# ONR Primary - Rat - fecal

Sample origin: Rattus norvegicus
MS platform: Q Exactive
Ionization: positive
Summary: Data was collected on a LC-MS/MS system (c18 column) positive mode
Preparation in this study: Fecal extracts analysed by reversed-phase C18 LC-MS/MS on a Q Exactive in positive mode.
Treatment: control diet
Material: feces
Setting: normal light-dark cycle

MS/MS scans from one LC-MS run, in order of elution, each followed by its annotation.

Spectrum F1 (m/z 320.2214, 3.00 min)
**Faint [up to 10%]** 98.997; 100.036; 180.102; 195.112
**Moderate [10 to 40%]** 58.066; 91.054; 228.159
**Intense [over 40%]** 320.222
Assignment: Composition C19H30NO3+; not identified further. Confidence 0.99.
Peak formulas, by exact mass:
- 320.222 C19H30NO3+ precursor
- 228.159 C12H22NO3+ loss of C7H8
- 180.102 C10H14NO2+ loss of C9H16O
- 91.054 C7H7+
- 58.066 C3H8N+

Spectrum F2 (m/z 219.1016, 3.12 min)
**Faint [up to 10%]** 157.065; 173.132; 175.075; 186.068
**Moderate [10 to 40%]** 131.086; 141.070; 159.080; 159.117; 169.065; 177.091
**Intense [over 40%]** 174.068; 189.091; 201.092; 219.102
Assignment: Composition C13H15O3+; not identified further. Confidence 1.00.
Peak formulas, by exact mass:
- 219.102 C13H15O3+ precursor
- 201.092 C13H13O2+ loss of H2O
- 189.091 C12H13O2+ loss of CH2O
- 177.091 C11H13O2+ loss of C2H2O
- 175.075 C11H11O2+ loss of C2H4O
- 174.068 C11H10O2+•
- 169.065 C12H9O+ loss of CH6O2
- 159.080 C11H11O+ loss of C2H4O2
- 157.065 C11H9O+ loss of C2H6O2
- 141.070 C11H9+ loss of C2H6O3
- 131.086 C10H11+ loss of C3H4O3

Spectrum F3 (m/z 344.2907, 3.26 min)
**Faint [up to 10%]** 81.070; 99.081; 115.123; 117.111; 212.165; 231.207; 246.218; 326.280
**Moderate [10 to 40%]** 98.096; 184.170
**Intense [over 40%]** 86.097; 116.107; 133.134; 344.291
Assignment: Likely formula C18H37N3O3 ([M+H]+, ion C18H38N3O3+). Class: Carboxylic acids and derivatives. Confidence 0.93.
Peak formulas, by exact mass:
- 344.291 C18H38N3O3+ precursor
- 212.165 C12H22NO2+ loss of C6H16N2O
- 184.170 C11H22NO+ loss of C7H16N2O2
- 133.134 C6H17N2O+
- 116.107 C6H14NO+
- 98.096 C6H12N+
- 86.097 C5H12N+

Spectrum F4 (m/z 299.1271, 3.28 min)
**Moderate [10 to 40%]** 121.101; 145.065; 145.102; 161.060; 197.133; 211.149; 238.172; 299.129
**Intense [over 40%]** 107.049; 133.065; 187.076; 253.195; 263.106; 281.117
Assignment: Composition C18H19O4+; not identified further. Confidence 1.00.
Peak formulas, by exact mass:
- 299.129 C18H19O4+ precursor
- 281.117 C18H17O3+ loss of H2O
- 263.106 C18H15O2+ loss of 2 H2O
- 187.076 C12H11O2+ loss of C6H8O2
- 161.060 C10H9O2+ loss of C8H10O2
- 145.102 C11H13+ loss of C7H6O4
- 145.065 C10H9O+ loss of C8H10O3
- 133.065 C9H9O+ loss of C9H10O3
- 121.101 C9H13+ loss of C9H6O4
- 107.049 C7H7O+ loss of C11H12O3

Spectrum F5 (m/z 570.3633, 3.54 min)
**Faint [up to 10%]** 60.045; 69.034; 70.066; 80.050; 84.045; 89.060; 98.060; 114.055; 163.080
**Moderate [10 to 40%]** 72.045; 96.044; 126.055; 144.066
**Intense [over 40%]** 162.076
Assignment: Composition C30H52NO9+; not identified further. Class: Steroids and steroid derivatives. Confidence 0.96.
Peak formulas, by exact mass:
- 162.076 C6H12NO4+
- 144.066 C6H10NO3+
- 126.055 C6H8NO2+
- 98.060 C5H8NO+
- 96.044 C5H6NO+
- 84.045 C4H6NO+
- 72.045 C3H6NO+

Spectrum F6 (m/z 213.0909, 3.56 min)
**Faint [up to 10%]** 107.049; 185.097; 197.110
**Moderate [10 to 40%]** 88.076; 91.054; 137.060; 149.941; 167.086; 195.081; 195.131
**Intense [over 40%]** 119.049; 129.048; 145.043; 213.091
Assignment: Composition C14H13O2+; not identified further. Confidence 0.97.
Peak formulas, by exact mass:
- 213.091 C14H13O2+ precursor
- 195.081 C14H11O+ loss of H2O
- 185.097 C13H13O+ loss of CO
- 167.086 C13H11+ loss of CH2O2
- 137.060 C8H9O2+ loss of C6H4
- 119.049 C8H7O+ loss of C6H6O
- 107.049 C7H7O+ loss of C7H6O
- 91.054 C7H7+ loss of C7H6O2
Chance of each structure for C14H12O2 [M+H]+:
- stilbene-4,4'-diol, Oc1ccc(C=Cc2ccc(O)cc2)cc1: 23%
- 4-(2,3-dihydro-1-benzofuran-2-yl)phenol, Oc1ccc(C2Cc3ccccc3O2)cc1: 4%
- other: 73%

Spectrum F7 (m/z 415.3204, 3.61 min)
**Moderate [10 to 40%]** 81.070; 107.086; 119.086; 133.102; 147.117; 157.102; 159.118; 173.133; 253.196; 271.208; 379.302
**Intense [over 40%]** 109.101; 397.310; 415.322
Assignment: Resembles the [M+H-2H2O]+ spectrum of 2alpha,3beta,12alpha,21,24(R),25-Hexahydroxylanost-8-ene (CC(C)(O)C(O)CCC(CO)C1CCC2(C)C3=C(CC(O)C12C)C1(C)CC(O)C(O)C(C)(C)C1CC3, m/z 473.3625); the precursor differs by -C3H6O. (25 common, 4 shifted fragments) That gives C27H43O3+. Treat the relationship as a lead only.
Peak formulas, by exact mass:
- 415.322 C27H43O3+ precursor
- 397.310 C27H41O2+ loss of H2O
- 173.133 C13H17+
- 159.118 C12H15+
- 157.102 C12H13+
- 147.117 C11H15+
- 133.102 C10H13+
- 119.086 C9H11+
- 109.101 C8H13+
- 107.086 C8H11+
- 81.070 C6H9+

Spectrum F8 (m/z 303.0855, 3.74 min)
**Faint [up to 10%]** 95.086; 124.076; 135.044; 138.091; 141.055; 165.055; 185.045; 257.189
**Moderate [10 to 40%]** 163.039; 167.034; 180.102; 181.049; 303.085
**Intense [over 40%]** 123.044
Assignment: Likely formula C16H14O6 ([M+H]+, ion C16H15O6+). Confidence 0.97.
Peak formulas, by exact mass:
- 303.085 C16H15O6+ precursor
- 185.045 C8H9O5+ loss of C8H6O
- 181.049 C9H9O4+ loss of C7H6O2
- 167.034 C8H7O4+ loss of C8H8O2
- 165.055 C9H9O3+ loss of C7H6O3
- 163.039 C9H7O3+ loss of C7H8O3
- 141.055 C7H9O3+ loss of C9H6O3
- 135.044 C8H7O2+ loss of C8H8O4
- 123.044 C7H7O2+ loss of C9H8O4
Chance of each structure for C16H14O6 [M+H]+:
- Cc1c(O)cc(O)c2c1OCC(c1ccc(O)cc1O)C2=O: 7%
- 5,7,3',4'-Tetrahydroxy-8-methylisoflavan, Cc1c(O)cc(O)c2c1OCC(c1ccc(O)c(O)c1)C2=O: 5%
- other: 88%

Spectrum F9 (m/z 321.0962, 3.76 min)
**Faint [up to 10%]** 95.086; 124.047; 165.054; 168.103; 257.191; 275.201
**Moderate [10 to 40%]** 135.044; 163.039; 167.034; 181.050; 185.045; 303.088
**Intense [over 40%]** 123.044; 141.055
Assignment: Likely formula C16H16O7 ([M+H]+, ion C16H17O7+). Confidence 0.98.
Peak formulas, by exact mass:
- 303.088 C16H15O6+ loss of H2O
- 185.045 C8H9O5+ loss of C8H8O2
- 181.050 C9H9O4+ loss of C7H8O3
- 167.034 C8H7O4+ loss of C8H10O3
- 163.039 C9H7O3+ loss of C7H10O4
- 141.055 C7H9O3+ loss of C9H8O4
- 135.044 C8H7O2+ loss of C8H10O5
- 123.044 C7H7O2+ loss of C9H10O5
Chance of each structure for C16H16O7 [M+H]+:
- COc1cc(O)c(C(=O)C(O)Cc2ccc(O)c(O)c2)c(O)c1 (in silico): 12%
- other: 88%

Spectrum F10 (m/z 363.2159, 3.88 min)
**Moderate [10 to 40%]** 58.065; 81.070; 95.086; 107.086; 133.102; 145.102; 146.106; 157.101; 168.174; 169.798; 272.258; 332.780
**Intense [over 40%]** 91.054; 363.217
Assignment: Composition C21H31O5+; not identified further. Confidence 0.95.
Peak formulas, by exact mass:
- 363.217 C21H31O5+ precursor
- 157.101 C12H13+
- 133.102 C10H13+
- 107.086 C8H11+
- 95.086 C7H11+
- 91.054 C7H7+
- 81.070 C6H9+

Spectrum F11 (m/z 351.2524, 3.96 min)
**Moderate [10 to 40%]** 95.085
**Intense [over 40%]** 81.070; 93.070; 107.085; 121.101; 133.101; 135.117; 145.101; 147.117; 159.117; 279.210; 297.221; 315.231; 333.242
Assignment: Likely formula C21H34O4 ([M+H]+, ion C21H35O4+). Class: Steroids and steroid derivatives. Confidence 0.95.
Peak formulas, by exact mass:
- 333.242 C21H33O3+ loss of H2O
- 315.231 C21H31O2+ loss of 2 H2O
- 297.221 C21H29O+ loss of 3 H2O
- 279.210 C21H27+ loss of H8O4
- 159.117 C12H15+ loss of C9H20O4
- 147.117 C11H15+
- 145.101 C11H13+
- 135.117 C10H15+
- 133.101 C10H13+
- 121.101 C9H13+
- 107.085 C8H11+
- 95.085 C7H11+
- 93.070 C7H9+
- 81.070 C6H9+
Chance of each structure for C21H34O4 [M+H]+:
- 3alpha,20alpha,21-Trihydroxy-5beta-pregnane-11-one, CC12CC(=O)C3C(CCC4CC(O)CCC43C)C1CCC2C(O)CO: 30%
- Pregnanetriolone, CC(O)C1(O)CCC2C3CCC4CC(O)CCC4(C)C3C(=O)CC21C: 7%
- other: 63%

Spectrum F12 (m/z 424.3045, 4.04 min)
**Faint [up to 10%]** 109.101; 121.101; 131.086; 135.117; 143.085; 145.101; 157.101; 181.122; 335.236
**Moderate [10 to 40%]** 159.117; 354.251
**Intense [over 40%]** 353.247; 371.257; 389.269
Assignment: Composition C24H42NO5+; not identified further. Class: Steroids and steroid derivatives. Confidence 1.00.
Peak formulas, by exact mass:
- 389.269 C24H37O4+ loss of H2O + NH3
- 371.257 C24H35O3+ loss of 2 H2O + NH3
- 353.247 C24H33O2+ loss of H9NO3
- 335.236 C24H31O+ loss of H11NO4
- 181.122 C11H17O2+
- 159.117 C12H15+
- 157.101 C12H13+
- 145.101 C11H13+
- 143.085 C11H11+
- 135.117 C10H15+
- 131.086 C10H11+
- 121.101 C9H13+
- 109.101 C8H13+

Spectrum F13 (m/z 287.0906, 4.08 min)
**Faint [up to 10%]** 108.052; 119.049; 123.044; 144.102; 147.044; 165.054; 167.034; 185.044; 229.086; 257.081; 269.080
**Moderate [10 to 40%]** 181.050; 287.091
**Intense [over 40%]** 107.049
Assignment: Likely formula C16H14O5 ([M+H]+, ion C16H15O5+). Confidence 0.86.
Peak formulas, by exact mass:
- 287.091 C16H15O5+ precursor
- 269.080 C16H13O4+ loss of H2O
- 185.044 C8H9O5+ loss of C8H6
- 181.050 C9H9O4+ loss of C7H6O
- 167.034 C8H7O4+ loss of C8H8O
- 165.054 C9H9O3+ loss of C7H6O2
- 147.044 C9H7O2+ loss of C7H8O3
- 123.044 C7H7O2+ loss of C9H8O3
- 119.049 C8H7O+ loss of C8H8O4
- 107.049 C7H7O+ loss of C9H8O4

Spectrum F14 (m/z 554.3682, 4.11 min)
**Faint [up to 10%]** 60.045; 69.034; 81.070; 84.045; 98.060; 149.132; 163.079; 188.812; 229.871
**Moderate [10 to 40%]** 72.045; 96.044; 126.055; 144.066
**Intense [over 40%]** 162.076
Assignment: Composition C30H52NO8+; not identified further. Class: Steroids and steroid derivatives. Confidence 0.91.
Peak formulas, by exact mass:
- 162.076 C6H12NO4+
- 144.066 C6H10NO3+
- 126.055 C6H8NO2+
- 96.044 C5H6NO+
- 72.045 C3H6NO+

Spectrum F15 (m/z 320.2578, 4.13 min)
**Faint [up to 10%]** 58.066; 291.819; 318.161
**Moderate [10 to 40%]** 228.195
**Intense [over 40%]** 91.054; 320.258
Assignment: Likely formula C20H34NO2 ([M]+, ion C20H34NO2+). Class: Benzene and substituted derivatives. Confidence 0.94.
Peak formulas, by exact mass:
- 320.258 C20H34NO2+ precursor
- 228.195 C13H26NO2+ loss of C7H8
- 91.054 C7H7+
- 58.066 C3H8N+
Chance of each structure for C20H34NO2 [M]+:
- C[N+](C)(CCCCCCCCCCC(=O)O)Cc1ccccc1 (in silico): 17%
- other: 83%

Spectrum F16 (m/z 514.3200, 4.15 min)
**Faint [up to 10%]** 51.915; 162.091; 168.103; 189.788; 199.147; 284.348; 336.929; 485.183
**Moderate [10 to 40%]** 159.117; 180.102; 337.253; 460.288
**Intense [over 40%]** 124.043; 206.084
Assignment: Likely formula C27H47NO6S ([M+H]+, ion C27H48NO6S+). Class: Steroids and steroid derivatives. Confidence 0.94.
Peak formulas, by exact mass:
- 460.288 C27H42NO3S+ loss of 3 H2O
- 337.253 C24H33O+ loss of C3H15NO5S
- 206.084 C8H16NO3S+
- 180.102 C10H14NO2+
- 168.103 C9H14NO2+
- 162.091 C10H12NO+
- 159.117 C12H15+
- 124.043 C3H10NO2S+
Chance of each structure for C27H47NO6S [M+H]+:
- CC(CCC(=O)NCCS(C)(=O)=O)C1CCC2C3C(O)CC4CC(O)CCC4(C)C3CC(O)C12C: 16%
- CC(CCC(=O)NCCS(C)(=O)=O)C1CCC2C3C(O)C(O)C4CC(O)CCC4(C)C3CCC12C (in silico): 4%
- other: 80%

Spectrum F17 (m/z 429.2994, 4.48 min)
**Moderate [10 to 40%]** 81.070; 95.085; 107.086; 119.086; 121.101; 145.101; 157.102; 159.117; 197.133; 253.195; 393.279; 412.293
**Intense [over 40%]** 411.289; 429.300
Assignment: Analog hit: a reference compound | CC(CCCC(CO)C(=O)O)C1CCC2C3C(O)CC4CC(O)CCC4(C)C3CC(O)C12C | [M+H-2H2O]+ | delta -2.0157 | -H2. (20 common, 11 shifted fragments) That gives C27H41O4+. The scaffold is a hypothesis.
Peak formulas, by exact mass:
- 429.300 C27H41O4+ precursor
- 411.289 C27H39O3+ loss of H2O
- 393.279 C27H37O2+ loss of 2 H2O
- 253.195 C19H25+ loss of C8H16O4
- 197.133 C15H17+
- 159.117 C12H15+
- 157.102 C12H13+
- 145.101 C11H13+
- 121.101 C9H13+
- 119.086 C9H11+
- 107.086 C8H11+
- 95.085 C7H11+

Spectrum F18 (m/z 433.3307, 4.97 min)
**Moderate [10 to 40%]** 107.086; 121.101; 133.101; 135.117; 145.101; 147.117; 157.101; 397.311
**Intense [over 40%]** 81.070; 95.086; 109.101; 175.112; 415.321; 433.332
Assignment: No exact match. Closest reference: cholestan-6-oxo-3,5-diol (LMST01010126), CC(C)CCCC(C)C1CCC2C3CC(=O)C4(O)CC(O)CCC4(C)C3CCC12C ([M+H-H2O]+ 401.3414), shifted by +31.9898 (+O2). (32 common, 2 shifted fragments) That gives C27H45O4+. Probably two more oxygens; the site is not known. The link is tentative.
Peak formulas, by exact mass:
- 433.332 C27H45O4+ precursor
- 415.321 C27H43O3+ loss of H2O
- 397.311 C27H41O2+ loss of 2 H2O
- 175.112 C12H15O+
- 157.101 C12H13+
- 147.117 C11H15+
- 145.101 C11H13+
- 135.117 C10H15+
- 133.101 C10H13+
- 121.101 C9H13+
- 109.101 C8H13+
- 107.086 C8H11+
- 95.086 C7H11+
- 81.070 C6H9+

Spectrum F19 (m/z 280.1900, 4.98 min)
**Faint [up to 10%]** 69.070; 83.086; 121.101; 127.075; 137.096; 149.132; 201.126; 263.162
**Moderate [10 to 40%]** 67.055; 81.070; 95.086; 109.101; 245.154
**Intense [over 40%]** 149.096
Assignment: Composition C16H26NO3+; not identified further. Confidence 1.00.
Peak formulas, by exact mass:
- 245.154 C16H21O2+ loss of H2O + NH3
- 149.096 C10H13O+ loss of C6H13NO2
- 137.096 C9H13O+ loss of C7H13NO2
- 127.075 C7H11O2+ loss of C9H15NO
- 109.101 C8H13+ loss of C8H13NO3
- 95.086 C7H11+ loss of C9H15NO3
- 83.086 C6H11+ loss of C10H15NO3
- 81.070 C6H9+ loss of C10H17NO3
- 67.055 C5H7+

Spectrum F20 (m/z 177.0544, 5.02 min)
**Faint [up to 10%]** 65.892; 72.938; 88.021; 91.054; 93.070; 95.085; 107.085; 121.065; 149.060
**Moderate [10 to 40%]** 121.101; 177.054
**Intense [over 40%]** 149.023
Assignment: Composition C10H9O3+; not identified further. Confidence 0.96.
Peak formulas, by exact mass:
- 177.054 C10H9O3+ precursor
- 149.060 C9H9O2+ loss of CO
- 149.023 C8H5O3+ loss of C2H4
- 121.065 C8H9O+ loss of C2O2
- 93.070 C7H9+ loss of C3O3
- 91.054 C7H7+ loss of C3H2O3
Chance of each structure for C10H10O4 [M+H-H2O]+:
- Monoethyl phthalate, CCOC(=O)c1ccccc1C(=O)O: 19%
- other: 81%

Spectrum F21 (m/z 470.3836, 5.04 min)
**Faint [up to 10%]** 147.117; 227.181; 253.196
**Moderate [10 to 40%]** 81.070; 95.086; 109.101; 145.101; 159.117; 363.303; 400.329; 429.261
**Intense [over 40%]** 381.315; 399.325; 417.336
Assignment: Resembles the [M+NH4]+ spectrum of trihydroxycholestanoic acid (CC(CCCC(C)C1CCC2C3C(O)CC4CC(O)CCC4(C)C3CC(O)C12C)C(=O)O, m/z 468.3684); the precursor differs by +H2. 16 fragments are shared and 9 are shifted. That gives C27H48O5 ([M+NH4]+). Suggests two more hydrogens (a reduced form). The link is tentative.
Peak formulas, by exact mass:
- 417.336 C27H45O3+ loss of 2 H2O + NH3
- 399.325 C27H43O2+ loss of H9NO3
- 381.315 C27H41O+ loss of H11NO4
- 253.196 C19H25+
- 159.117 C12H15+
- 147.117 C11H15+
- 145.101 C11H13+
- 109.101 C8H13+
- 95.086 C7H11+
- 81.070 C6H9+

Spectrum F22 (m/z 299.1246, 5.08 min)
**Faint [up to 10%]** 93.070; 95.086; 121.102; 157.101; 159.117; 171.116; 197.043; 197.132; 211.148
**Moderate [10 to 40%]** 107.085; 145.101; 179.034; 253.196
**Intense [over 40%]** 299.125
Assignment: Composition C16H20NaO4+; not identified further. This ion alone may not settle the call. Confidence 0.91.
Peak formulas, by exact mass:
- 299.125 C16H20NaO4+ precursor
- 197.132 C15H17+ loss of CH3NaO4
- 179.034 C9H7O4+ loss of C7H13Na
- 171.116 C13H15+ loss of C3H5NaO4
- 159.117 C12H15+ loss of C4H5NaO4
- 157.101 C12H13+ loss of C4H7NaO4
- 145.101 C11H13+ loss of C5H7NaO4
- 121.102 C9H13+ loss of C7H7NaO4
- 107.085 C8H11+ loss of C8H9NaO4
- 95.086 C7H11+
- 93.070 C7H9+

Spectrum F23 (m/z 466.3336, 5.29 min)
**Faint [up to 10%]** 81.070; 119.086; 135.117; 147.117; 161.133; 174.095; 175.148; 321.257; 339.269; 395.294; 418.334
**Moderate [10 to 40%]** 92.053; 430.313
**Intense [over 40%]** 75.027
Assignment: Likely formula C27H47NO3S ([M+H]+, ion C27H48NO3S+). Class: Steroids and steroid derivatives. Confidence 0.84.
Peak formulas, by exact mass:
- 430.313 C27H44NOS+ loss of 2 H2O
- 339.269 C24H35O+ loss of C3H13NO2S
- 321.257 C24H33+ loss of C3H15NO3S
- 175.148 C13H19+
- 174.095 C8H16NOS+
- 161.133 C12H17+
- 147.117 C11H15+
- 135.117 C10H15+
- 119.086 C9H11+
- 92.053 C3H10NS+
- 81.070 C6H9+
- 75.027 C3H7S+
Chance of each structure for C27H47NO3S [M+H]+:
- CSCCNC(=O)CCC(C)C1CCC2C3CCC4CC(O)CCC4(C)C3CC(O)C12C: 16%
- CSCCNC(=O)CCC(C)C1CCC2C3C(O)CC4CC(O)CCC4(C)C3CCC12C: 11%
- CSCCNC(=O)CCC(C)C1CCC2C3CC(O)C4CC(O)CCC4(C)C3CCC12C (in silico): 3%
- other: 70%

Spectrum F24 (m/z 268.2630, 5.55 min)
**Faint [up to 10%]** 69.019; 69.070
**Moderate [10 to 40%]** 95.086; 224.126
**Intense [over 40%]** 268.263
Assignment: Composition C17H34NO+; not identified further. Confidence 0.98.
Peak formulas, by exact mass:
- 268.263 C17H34NO+ precursor
- 95.086 C7H11+ loss of C10H23NO
- 69.070 C5H9+ loss of C12H25NO

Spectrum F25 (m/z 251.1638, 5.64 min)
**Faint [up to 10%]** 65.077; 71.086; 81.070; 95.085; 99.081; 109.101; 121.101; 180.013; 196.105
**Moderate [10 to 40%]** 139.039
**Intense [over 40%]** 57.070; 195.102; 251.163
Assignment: Composition C15H23O3+; not identified further. Class: Benzene and substituted derivatives. Confidence 1.00.
Peak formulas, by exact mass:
- 251.163 C15H23O3+ precursor
- 195.102 C11H15O3+ loss of C4H8
- 139.039 C7H7O3+ loss of C8H16
- 121.101 C9H13+ loss of C6H10O3
- 109.101 C8H13+ loss of C7H10O3
- 99.081 C6H11O+ loss of C9H12O2
- 95.085 C7H11+ loss of C8H12O3
- 81.070 C6H9+ loss of C9H14O3
- 71.086 C5H11+ loss of C10H12O3
- 57.070 C4H9+ loss of C11H14O3

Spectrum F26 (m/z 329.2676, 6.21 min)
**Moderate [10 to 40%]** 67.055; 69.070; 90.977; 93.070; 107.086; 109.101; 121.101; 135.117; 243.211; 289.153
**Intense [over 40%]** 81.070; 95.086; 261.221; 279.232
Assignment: Likely formula C19H36O4 ([M+H]+, ion C19H37O4+). Confidence 0.85.
Peak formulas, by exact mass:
- 279.232 C18H31O2+ loss of CH6O2
- 261.221 C18H29O+ loss of CH8O3
- 243.211 C18H27+ loss of CH10O4
- 135.117 C10H15+ loss of C9H22O4
- 121.101 C9H13+
- 109.101 C8H13+
- 107.086 C8H11+
- 95.086 C7H11+
- 93.070 C7H9+
- 81.070 C6H9+
- 69.070 C5H9+
- 67.055 C5H7+

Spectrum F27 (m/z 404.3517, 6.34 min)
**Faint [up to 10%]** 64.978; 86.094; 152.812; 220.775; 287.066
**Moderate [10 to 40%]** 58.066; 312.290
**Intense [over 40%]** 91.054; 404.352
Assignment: Likely formula C26H46NO2 ([M]+, ion C26H46NO2+). Confidence 0.92.
Peak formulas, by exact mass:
- 404.352 C26H46NO2+ precursor
- 312.290 C19H38NO2+ loss of C7H8
- 91.054 C7H7+
- 58.066 C3H8N+

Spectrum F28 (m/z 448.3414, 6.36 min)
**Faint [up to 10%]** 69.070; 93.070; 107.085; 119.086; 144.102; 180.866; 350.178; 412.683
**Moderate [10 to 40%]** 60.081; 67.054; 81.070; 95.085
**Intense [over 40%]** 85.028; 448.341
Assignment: CAR 20:4, C27H45NO4, [M+H]+ (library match). Class: acylcarnitine.
Peak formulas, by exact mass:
- 448.341 C27H46NO4+ precursor
- 119.086 C9H11+
- 107.085 C8H11+
- 95.085 C7H11+
- 93.070 C7H9+
- 85.028 C4H5O2+
- 81.070 C6H9+
- 69.070 C5H9+
- 67.054 C5H7+
- 60.081 C3H10N+

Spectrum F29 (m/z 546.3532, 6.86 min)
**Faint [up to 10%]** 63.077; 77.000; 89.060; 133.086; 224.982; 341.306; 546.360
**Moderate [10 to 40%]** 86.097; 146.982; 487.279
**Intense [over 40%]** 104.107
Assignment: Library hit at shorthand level: LPC 18:0 | C26H54NO7P | [M+Na]+. Compound class: lysophosphatidylcholine.
Peak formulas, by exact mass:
- 487.279 C23H45NaO7P+ loss of C3H9N
- 341.306 C21H41O3+
- 146.982 C2H5NaO4P+
- 104.107 C5H14NO+
- 86.097 C5H12N+

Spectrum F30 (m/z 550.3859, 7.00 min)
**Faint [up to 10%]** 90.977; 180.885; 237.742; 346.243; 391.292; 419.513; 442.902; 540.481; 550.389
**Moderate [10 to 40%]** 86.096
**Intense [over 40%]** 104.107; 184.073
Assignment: Level 3: LPC 20:1 | C28H56NO7P | [M+H]+.
Peak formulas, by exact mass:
- 550.389 C28H57NO7P+ precursor
- 184.073 C5H15NO4P+
- 104.107 C5H14NO+
- 86.096 C5H12N+

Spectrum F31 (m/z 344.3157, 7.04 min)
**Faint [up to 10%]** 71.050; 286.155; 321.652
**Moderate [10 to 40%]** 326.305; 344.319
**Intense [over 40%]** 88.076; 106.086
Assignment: Likely formula C20H41NO3 ([M+H]+, ion C20H42NO3+). Class: Fatty Acyls. Confidence 0.98.
Peak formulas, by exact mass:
- 344.319 C20H42NO3+ precursor
- 326.305 C20H40NO2+ loss of H2O
- 106.086 C4H12NO2+
- 88.076 C4H10NO+
- 71.050 C4H7O+
Chance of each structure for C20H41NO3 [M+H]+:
- N,N-bis(2-hydroxyethyl)hexadecanamide, CCCCCCCCCCCCCCCC(=O)N(CCO)CCO: 28%
- other: 72%

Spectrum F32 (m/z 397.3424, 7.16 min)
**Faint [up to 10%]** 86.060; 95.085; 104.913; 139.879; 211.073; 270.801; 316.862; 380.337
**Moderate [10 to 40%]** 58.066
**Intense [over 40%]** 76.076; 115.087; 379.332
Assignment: Likely formula C23H44N2O3 ([M+H]+, ion C23H45N2O3+). Class: Carboxylic acids and derivatives. Confidence 0.89.
Peak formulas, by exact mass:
- 379.332 C23H43N2O2+ loss of H2O
- 115.087 C5H11N2O+
- 86.060 C4H8NO+
- 76.076 C3H10NO+
- 58.066 C3H8N+

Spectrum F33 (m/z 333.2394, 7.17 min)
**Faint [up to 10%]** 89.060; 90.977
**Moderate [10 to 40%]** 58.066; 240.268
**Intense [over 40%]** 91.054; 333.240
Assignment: Composition C19H34NaO3+; not identified further. This ion alone may not settle the call. Confidence 0.97.
Peak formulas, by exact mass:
- 333.240 C19H34NaO3+ precursor
- 91.054 C7H7+

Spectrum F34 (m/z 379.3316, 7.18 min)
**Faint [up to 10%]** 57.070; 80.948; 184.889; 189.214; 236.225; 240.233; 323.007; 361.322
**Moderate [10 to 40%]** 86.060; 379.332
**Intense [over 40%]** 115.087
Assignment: Composition C23H43N2O2+; not identified further. Confidence 1.00.
Peak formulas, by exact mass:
- 379.332 C23H43N2O2+ precursor
- 115.087 C5H11N2O+
- 86.060 C4H8NO+

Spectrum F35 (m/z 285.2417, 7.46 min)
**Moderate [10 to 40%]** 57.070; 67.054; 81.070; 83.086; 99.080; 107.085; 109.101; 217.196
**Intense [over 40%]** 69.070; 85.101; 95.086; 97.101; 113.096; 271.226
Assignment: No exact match. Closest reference: FA 18:2;O ([M+H]+ 297.2424), shifted by -12.0000 (-C). (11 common, 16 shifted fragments) Likely C17H32O3, observed as [M+H]+. The scaffold is a hypothesis.
Peak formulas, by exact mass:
- 113.096 C7H13O+ loss of C10H20O2
- 109.101 C8H13+ loss of C9H20O3
- 107.085 C8H11+ loss of C9H22O3
- 99.080 C6H11O+ loss of C11H22O2
- 97.101 C7H13+ loss of C10H20O3
- 95.086 C7H11+ loss of C10H22O3
- 85.101 C6H13+
- 83.086 C6H11+
- 81.070 C6H9+
- 69.070 C5H9+
- 67.054 C5H7+
- 57.070 C4H9+

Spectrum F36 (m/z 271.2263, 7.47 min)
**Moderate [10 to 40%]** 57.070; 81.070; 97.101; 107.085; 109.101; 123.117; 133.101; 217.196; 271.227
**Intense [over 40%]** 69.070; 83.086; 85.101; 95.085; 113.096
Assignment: Composition C16H31O3+; not identified further. Confidence 1.00.
Peak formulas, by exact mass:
- 271.227 C16H31O3+ precursor
- 217.196 C16H25+ loss of 3 H2O
- 133.101 C10H13+ loss of C6H18O3
- 123.117 C9H15+ loss of C7H16O3
- 113.096 C7H13O+ loss of C9H18O2
- 109.101 C8H13+ loss of C8H18O3
- 107.085 C8H11+ loss of C8H20O3
- 97.101 C7H13+ loss of C9H18O3
- 95.085 C7H11+ loss of C9H20O3
- 85.101 C6H13+ loss of C10H18O3
- 83.086 C6H11+ loss of C10H20O3
- 81.070 C6H9+ loss of C10H22O3
- 69.070 C5H9+
- 57.070 C4H9+
